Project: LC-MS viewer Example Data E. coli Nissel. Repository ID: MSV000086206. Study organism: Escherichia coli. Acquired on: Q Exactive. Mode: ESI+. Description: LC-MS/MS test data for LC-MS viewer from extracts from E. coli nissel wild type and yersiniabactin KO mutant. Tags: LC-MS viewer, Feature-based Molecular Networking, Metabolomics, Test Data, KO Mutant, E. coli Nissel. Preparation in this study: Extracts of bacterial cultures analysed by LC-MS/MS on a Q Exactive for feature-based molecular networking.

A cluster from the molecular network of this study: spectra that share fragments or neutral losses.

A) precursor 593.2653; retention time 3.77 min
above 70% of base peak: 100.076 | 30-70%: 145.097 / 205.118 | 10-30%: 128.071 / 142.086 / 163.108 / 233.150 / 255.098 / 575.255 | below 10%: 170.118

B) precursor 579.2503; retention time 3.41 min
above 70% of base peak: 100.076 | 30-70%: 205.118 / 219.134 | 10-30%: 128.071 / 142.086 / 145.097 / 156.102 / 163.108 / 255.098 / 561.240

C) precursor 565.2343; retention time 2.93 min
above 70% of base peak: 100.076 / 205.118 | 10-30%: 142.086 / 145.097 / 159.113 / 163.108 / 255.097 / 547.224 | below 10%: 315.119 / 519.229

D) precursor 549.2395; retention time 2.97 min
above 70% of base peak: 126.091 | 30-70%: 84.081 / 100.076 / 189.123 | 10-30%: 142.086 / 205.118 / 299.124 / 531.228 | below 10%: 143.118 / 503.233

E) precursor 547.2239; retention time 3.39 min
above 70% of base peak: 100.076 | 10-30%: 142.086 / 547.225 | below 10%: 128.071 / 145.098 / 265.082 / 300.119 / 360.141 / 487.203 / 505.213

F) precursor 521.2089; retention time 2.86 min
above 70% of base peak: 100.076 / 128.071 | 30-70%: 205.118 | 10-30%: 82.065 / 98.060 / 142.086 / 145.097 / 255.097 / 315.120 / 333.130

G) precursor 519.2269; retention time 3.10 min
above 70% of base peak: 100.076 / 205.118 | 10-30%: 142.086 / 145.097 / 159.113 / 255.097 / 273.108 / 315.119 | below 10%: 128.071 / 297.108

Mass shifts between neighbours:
C = G +CH2O2 (46.007)
A = C +C2H4 (28.031)
B = C +CH2 (14.016)
C = E +H2O (18.010)
C = D +O (15.995)
C = F +C2H4O (44.025)

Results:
C: Losses: H2O (water) to 547.224. Neutral formula C22H36N4O13 ([M+H]+); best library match Aerobactin, SMILES CC(=O)N(O)CCCCC(NC(=O)CC(O)(CC(=O)NC(CCCCN(O)C(C)=O)C(=O)O)C(=O)O)C(=O)O. Belongs to Carboxylic acids and derivatives.
G: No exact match. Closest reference: Aerobactin, CC(=O)N(O)CCCCC(NC(=O)CC(O)(CC(=O)NC(CCCCN(O)C(C)=O)C(=O)O)C(=O)O)C(=O)O ([M+H]+ 565.2352), shifted by -46.0055 (-CH2O2). So [M+H]+ of C21H34N4O11. Treat the relationship as a lead only.
A: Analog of Aerobactin (CC(=O)N(O)CCCCC(NC(=O)CC(O)(CC(=O)NC(CCCCN(O)C(C)=O)C(=O)O)C(=O)O)C(=O)O); mass difference +28.0313, +C2H4. Ion C24H41N4O13+, neutral C24H40N4O13. The link is tentative.
B: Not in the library, but it fragments like Aerobactin (CC(=O)N(O)CCCCC(NC(=O)CC(O)(CC(=O)NC(CCCCN(O)C(C)=O)C(=O)O)C(=O)O)C(=O)O) offset by +14.0157 = +CH2. That gives C23H38N4O13 ([M+H]+). Probably one more CH2 (methylated form or homolog); the site is not known. The link is tentative.
E: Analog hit: Aerobactin | CC(=O)N(O)CCCCC(NC(=O)CC(O)(CC(=O)NC(CCCCN(O)C(C)=O)C(=O)O)C(=O)O)C(=O)O | [M+H]+ | delta -18.0106 | -H2O. That gives C22H35N4O12+. The formula is firmer than the structure.
D: Ion C22H37N4O12+, likely [M+H]+ of C22H36N4O12; structure open. Likely class: Carboxylic acids and derivatives.
F: Ion C20H33N4O12+, likely [M+H]+ of C20H32N4O12; structure open. Likely class: Carboxylic acids and derivatives.
